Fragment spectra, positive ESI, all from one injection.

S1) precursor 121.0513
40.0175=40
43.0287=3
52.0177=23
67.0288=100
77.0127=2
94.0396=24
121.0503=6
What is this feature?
C5H4N4, seen as [M+H]+. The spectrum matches Purine, c1ncc2nc[nH]c2n1 (MSI level 2). Regioisomers cannot be ruled out by MS2. (Organoheterocyclic compounds / Imidazopyrimidines). Elutes at 10.3 min.
Annotated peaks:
  m/z 40.0175 C2H2N+ (C3H3N3 lost)
  m/z 52.0177 C3H2N+ (C2H3N3 lost)
  m/z 67.0288 C3H3N2+ (C2H2N2 lost)
  m/z 94.0396 C4H4N3+ (HCN lost)
  m/z 121.0503 C5H5N4+ precursor

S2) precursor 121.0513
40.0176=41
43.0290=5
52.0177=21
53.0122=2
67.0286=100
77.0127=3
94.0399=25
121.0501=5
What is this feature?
Purine, C5H4N4, [M+H]+, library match (level 2). SMILES n1cncc2nc[nH]c12. Class: Organoheterocyclic compounds / Imidazopyrimidines. Elutes at 10.3 min.
Annotated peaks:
  m/z 40.0176 C2H2N+ (C3H3N3 lost)
  m/z 52.0177 C3H2N+ (C2H3N3 lost)
  m/z 67.0286 C3H3N2+ (C2H2N2 lost)
  m/z 94.0399 C4H4N3+ (HCN lost)
  m/z 121.0501 C5H5N4+ precursor

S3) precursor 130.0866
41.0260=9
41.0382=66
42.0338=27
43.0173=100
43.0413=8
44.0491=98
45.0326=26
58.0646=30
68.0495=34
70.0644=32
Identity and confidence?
C6H12NO2+; most likely C6H11NO2 as [M+H]+. No structure assigned. Elutes at 10.5 min.
Annotated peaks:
  m/z 41.0382 C3H5+ (C3H7NO2 lost)
  m/z 42.0338 C2H4N+ (C4H8O2 lost)
  m/z 43.0173 C2H3O+ (C4H9NO lost)
  m/z 44.0491 C2H6N+ (C4H6O2 lost)
  m/z 45.0326 C2H5O+ (C4H7NO lost)
  m/z 58.0646 C3H8N+ (C3H4O2 lost)
  m/z 68.0495 C4H6N+ (C2H6O2 lost)
  m/z 70.0644 C4H8N+ (C2H4O2 lost)

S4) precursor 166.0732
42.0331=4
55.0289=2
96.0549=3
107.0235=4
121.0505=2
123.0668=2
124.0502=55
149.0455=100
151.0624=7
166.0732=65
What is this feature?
Neutral formula C6H7N5O ([M+H]+); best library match 7-MeG, SMILES Cn1cnc2[nH]c(=N)nc(O)c21. Belongs to Organoheterocyclic compounds / Imidazopyrimidines. Elutes at 10.2 min.
Annotated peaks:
  m/z 42.0331 C2H4N+
  m/z 55.0289 C2H3N2+
  m/z 96.0549 C4H6N3+ (C2H2N2O lost)
  m/z 107.0235 C5H3N2O+ (CH5N3 lost)
  m/z 121.0505 C5H5N4+ (CH3NO lost)
  m/z 123.0668 C5H7N4+ (HNCO lost)
  m/z 124.0502 C5H6N3O+ (CH2N2 lost)
  m/z 149.0455 C6H5N4O+ (NH3 lost)
  m/z 166.0732 C6H8N5O+ precursor

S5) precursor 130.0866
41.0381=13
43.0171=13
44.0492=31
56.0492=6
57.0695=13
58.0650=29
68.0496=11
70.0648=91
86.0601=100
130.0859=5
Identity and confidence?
Composition C6H12NO2+; not identified further. Elutes at 10.5 min.
Annotated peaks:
  m/z 41.0381 C3H5+ (C3H7NO2 lost)
  m/z 43.0171 C2H3O+ (C4H9NO lost)
  m/z 44.0492 C2H6N+ (C4H6O2 lost)
  m/z 56.0492 C3H6N+ (C3H6O2 lost)
  m/z 57.0695 C4H9+ (C2H3NO2 lost)
  m/z 58.0650 C3H8N+ (C3H4O2 lost)
  m/z 68.0496 C4H6N+ (C2H6O2 lost)
  m/z 70.0648 C4H8N+ (C2H4O2 lost)
  m/z 86.0601 C4H8NO+ (C2H4O lost)
  m/z 130.0859 C6H12NO2+ precursor

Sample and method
Organism: Mus musculus
MS platform: Agilent 6545 series quadrupole
Material: feces
Treatment: naive, no treatment
Time: day 0
Mouse group: C
Strain: C57BL/6
Study: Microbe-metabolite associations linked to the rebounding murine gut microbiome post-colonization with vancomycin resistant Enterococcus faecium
